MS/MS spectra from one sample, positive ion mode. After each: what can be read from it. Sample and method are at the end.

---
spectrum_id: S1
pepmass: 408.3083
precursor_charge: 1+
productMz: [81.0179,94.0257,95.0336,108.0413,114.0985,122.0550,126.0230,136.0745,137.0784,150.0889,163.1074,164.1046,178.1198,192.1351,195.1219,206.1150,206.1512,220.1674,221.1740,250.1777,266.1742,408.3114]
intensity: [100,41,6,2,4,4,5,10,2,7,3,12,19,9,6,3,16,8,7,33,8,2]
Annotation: Unassigned. Elutes at 800 s.

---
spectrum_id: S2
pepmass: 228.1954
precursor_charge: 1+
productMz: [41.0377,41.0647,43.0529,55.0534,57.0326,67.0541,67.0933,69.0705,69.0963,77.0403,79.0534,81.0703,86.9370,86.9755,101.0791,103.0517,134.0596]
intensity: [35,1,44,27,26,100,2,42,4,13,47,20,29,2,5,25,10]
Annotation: Composition C13H26NO2+; not identified further. Estimated probability 0.99. Elutes at 800 s.

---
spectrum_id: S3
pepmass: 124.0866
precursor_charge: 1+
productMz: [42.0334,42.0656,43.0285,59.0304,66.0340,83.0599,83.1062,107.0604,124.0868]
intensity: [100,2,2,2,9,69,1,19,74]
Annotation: Composition C6H10N3+; not identified further. Estimated probability 1.00. Elutes at 801 s.

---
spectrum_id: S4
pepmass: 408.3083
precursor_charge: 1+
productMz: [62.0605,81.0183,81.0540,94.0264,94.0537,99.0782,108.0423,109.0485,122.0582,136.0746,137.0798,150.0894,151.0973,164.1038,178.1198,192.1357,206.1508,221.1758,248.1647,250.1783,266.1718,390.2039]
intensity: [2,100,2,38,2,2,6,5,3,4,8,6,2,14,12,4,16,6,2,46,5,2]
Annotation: Not annotated. Elutes at 801 s.

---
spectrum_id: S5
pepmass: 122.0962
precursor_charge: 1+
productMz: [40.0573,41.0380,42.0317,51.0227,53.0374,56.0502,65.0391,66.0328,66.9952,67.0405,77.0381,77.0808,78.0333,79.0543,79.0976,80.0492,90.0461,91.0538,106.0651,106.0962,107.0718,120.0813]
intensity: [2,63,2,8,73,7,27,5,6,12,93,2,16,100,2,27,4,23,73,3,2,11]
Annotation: Composition C8H12N+; not identified further. Estimated probability 1.00. Elutes at 802 s.

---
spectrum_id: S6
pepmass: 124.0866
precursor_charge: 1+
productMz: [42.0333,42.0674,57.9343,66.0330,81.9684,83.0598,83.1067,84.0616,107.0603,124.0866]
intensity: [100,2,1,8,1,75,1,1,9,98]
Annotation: Composition C6H10N3+; not identified further. Estimated probability 1.00. Elutes at 802 s.

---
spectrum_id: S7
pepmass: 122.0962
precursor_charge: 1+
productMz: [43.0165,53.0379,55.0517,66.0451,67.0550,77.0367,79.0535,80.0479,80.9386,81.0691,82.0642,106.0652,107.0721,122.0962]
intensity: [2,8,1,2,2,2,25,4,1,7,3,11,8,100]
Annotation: C8H12N+; most likely C8H11N as [M+H]+. No structure assigned. Likely class: Pyridines and derivatives. Estimated probability 0.97. Elutes at 803 s.
Possible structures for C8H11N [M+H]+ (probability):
2,4,6-Trimethylpyridine, Cc1cc(C)nc(C)c1 (0.48)
2,3,6-trimethylpyridine, Cc1ccc(C)c(C)n1 (0.06)
other (0.46)

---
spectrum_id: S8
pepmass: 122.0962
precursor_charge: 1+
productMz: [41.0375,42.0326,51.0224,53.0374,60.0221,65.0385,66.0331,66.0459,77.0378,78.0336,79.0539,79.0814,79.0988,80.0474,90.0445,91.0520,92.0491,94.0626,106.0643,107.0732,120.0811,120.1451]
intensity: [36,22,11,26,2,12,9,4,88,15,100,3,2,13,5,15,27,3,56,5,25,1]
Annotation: Main product ions: 106.0643 C7H8N+, 92.0491 C6H6N+, 79.0539 C6H7+, 77.0378 C6H5+. C8H12N+; most likely C8H11N as [M+H]+. No structure assigned. Estimated probability 0.99. Elutes at 803 s.
Possible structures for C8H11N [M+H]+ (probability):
2,4,6-Trimethylpyridine, Cc1cc(C)nc(C)c1 (0.28)
2,3,6-trimethylpyridine, Cc1ccc(C)c(C)n1 (0.06)
2,3,5-Trimethylpyridine, Cc1cnc(C)c(C)c1 (0.04)
other (0.62)

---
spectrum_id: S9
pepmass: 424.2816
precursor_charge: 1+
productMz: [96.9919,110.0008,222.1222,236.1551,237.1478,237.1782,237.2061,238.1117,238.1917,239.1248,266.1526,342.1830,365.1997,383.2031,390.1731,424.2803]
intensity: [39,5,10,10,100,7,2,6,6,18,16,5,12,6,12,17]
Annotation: No annotation. Elutes at 804 s.

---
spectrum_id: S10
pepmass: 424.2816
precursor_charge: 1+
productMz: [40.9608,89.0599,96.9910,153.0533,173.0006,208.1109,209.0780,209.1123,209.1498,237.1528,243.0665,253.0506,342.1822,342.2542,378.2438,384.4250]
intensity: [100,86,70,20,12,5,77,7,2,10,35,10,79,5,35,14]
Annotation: Not annotated. Elutes at 804 s.

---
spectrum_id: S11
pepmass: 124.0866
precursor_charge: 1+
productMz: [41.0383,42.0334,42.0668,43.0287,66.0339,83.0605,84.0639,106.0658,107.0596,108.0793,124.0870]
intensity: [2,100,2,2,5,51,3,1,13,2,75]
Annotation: Peaks explained: 107.0596 C6H7N2+, 83.0605 C4H7N2+, 66.0339 C4H4N+, 42.0334 C2H4N+. Composition C6H10N3+; not identified further. Estimated probability 1.00. Elutes at 805 s.

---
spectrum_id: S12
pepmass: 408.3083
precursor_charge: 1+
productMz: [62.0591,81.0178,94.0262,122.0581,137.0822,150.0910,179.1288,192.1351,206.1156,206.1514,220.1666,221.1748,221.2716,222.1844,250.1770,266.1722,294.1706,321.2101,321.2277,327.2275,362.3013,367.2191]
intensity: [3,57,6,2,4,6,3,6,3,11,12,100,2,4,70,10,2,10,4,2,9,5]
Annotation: Unassigned. Elutes at 805 s.

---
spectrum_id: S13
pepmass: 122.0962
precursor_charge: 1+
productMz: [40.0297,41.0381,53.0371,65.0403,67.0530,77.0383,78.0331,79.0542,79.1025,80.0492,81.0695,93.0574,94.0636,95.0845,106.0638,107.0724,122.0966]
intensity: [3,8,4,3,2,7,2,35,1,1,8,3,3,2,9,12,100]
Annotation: C8H12N+; most likely C8H11N as [M+H]+. No structure assigned. Estimated probability 0.97. Elutes at 805 s.
Possible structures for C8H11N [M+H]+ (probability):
2,4,6-Trimethylpyridine, Cc1cc(C)nc(C)c1 (0.48)
2,3,6-trimethylpyridine, Cc1ccc(C)c(C)n1 (0.06)
other (0.46)

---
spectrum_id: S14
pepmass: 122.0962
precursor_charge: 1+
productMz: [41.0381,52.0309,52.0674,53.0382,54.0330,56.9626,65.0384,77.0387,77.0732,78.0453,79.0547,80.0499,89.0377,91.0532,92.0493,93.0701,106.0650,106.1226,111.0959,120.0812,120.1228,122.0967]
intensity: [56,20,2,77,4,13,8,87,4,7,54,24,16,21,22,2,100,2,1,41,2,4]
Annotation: Composition C8H12N+; not identified further. Estimated probability 1.00. Elutes at 805 s.

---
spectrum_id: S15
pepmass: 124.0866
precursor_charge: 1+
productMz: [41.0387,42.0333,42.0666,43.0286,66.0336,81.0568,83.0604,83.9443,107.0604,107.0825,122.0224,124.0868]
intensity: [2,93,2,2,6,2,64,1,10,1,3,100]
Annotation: Fragments: 107.0604 C6H7N2+, 83.0604 C4H7N2+, 66.0336 C4H4N+, 42.0333 C2H4N+. Composition C6H10N3+; not identified further. Estimated probability 0.98. Elutes at 806 s.

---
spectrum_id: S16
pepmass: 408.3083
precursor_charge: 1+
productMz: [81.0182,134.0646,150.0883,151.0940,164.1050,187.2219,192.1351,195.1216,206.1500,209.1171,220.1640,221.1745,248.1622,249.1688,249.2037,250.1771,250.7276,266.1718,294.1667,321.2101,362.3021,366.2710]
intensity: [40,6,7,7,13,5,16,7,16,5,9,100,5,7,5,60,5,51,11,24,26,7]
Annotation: Unassigned. Elutes at 806 s.

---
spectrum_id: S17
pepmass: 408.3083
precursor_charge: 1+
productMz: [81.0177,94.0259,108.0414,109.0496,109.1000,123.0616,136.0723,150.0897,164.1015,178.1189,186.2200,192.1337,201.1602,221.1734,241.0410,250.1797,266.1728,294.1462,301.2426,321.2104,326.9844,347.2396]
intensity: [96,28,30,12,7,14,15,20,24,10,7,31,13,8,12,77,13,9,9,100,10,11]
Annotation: Unassigned. Elutes at 806 s.

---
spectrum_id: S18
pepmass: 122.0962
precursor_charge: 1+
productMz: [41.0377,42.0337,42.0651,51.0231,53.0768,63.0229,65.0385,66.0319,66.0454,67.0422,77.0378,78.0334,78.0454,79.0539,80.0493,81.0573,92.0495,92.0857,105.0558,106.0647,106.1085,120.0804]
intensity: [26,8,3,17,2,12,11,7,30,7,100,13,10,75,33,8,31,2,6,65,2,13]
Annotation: C8H12N+; most likely C8H11N as [M+H]+. No structure assigned. Estimated probability 0.97. Elutes at 807 s.
Possible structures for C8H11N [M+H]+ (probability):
2,4,6-Trimethylpyridine, Cc1cc(C)nc(C)c1 (0.28)
2,3,6-trimethylpyridine, Cc1ccc(C)c(C)n1 (0.06)
2,3,5-Trimethylpyridine, Cc1cnc(C)c(C)c1 (0.04)
other (0.62)

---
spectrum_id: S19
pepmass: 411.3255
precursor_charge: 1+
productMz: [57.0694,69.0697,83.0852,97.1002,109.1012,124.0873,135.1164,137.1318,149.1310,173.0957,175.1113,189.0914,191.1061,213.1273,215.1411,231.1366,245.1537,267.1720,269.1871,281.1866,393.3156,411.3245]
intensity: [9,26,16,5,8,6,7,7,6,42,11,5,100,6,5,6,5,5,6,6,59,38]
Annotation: Composition C28H43O2+; not identified further. Estimated probability 1.00. Elutes at 808 s.

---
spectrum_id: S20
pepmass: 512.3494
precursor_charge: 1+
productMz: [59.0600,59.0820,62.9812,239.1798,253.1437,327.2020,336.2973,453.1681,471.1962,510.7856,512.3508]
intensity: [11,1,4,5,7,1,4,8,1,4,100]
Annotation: No confident match or formula. Elutes at 808 s.

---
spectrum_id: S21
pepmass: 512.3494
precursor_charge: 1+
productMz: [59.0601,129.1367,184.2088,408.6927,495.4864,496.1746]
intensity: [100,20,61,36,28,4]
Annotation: No confident match or formula. Elutes at 808 s.

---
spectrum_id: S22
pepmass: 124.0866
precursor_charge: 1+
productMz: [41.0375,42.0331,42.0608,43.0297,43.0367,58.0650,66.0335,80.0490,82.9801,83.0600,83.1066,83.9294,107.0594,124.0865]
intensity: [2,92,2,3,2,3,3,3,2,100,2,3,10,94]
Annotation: Composition C6H10N3+; not identified further. Estimated probability 1.00. Elutes at 809 s.

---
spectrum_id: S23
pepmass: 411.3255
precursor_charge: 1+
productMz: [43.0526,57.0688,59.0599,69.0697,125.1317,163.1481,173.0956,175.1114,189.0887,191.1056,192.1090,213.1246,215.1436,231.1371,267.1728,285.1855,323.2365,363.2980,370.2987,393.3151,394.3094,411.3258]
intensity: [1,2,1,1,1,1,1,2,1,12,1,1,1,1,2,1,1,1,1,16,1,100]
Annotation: Composition C28H43O2+; not identified further. Estimated probability 1.00. Elutes at 809 s.

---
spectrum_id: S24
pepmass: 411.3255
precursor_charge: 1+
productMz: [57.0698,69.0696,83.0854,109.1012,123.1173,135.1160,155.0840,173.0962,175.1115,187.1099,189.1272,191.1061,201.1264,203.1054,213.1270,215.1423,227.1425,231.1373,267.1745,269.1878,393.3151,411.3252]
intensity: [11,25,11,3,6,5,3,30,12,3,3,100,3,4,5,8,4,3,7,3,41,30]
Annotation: Composition C28H43O2+; not identified further. Likely class: Steroids and steroid derivatives. Estimated probability 1.00. Elutes at 809 s.
Possible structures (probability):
C=C(CCC(C)C1CCC2C3=C(CCC21C)C1(C)CCC(O)CC1=CC3=O)C(C)C as [M+H]+ (in silico) (0.10)
Ergosterol peroxide, CC(C)C(C)C=CC(C)C1CCC2C1(C)CCC1C23C=CC2(CC(O)CCC12C)OO3 as [M+H-H2O]+ (0.04)
other (0.86)

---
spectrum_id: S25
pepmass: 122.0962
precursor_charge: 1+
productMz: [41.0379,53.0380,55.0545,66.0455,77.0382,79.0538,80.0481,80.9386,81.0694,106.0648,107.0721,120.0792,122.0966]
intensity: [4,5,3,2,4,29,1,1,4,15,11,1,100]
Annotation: C8H12N+; most likely C8H11N as [M+H]+. No structure assigned. Estimated probability 0.99. Elutes at 810 s.
Possible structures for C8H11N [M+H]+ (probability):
2,4,6-Trimethylpyridine, Cc1cc(C)nc(C)c1 (0.48)
2,3,6-trimethylpyridine, Cc1ccc(C)c(C)n1 (0.06)
other (0.46)

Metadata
Organism: Aspergillus section Flavi
MS platform: Agilent Quadrupole Time-of-Flight LC/MS
Study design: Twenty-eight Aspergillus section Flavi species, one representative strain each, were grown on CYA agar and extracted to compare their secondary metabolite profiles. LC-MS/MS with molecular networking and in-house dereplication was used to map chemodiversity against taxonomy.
Preparation in this study: Three-point inoculation on CYA, 7 days at 25 C in the dark; plugs extracted with isopropanol:ethyl acetate (1:3) with 1% formic acid, sonicated, dried, redissolved in methanol; Agilent QTOF LC-MS/MS, positive ESI.
Material: agar culture plugs
Time: 7 days
Medium: Czapek yeast agar (CYA)
Extract: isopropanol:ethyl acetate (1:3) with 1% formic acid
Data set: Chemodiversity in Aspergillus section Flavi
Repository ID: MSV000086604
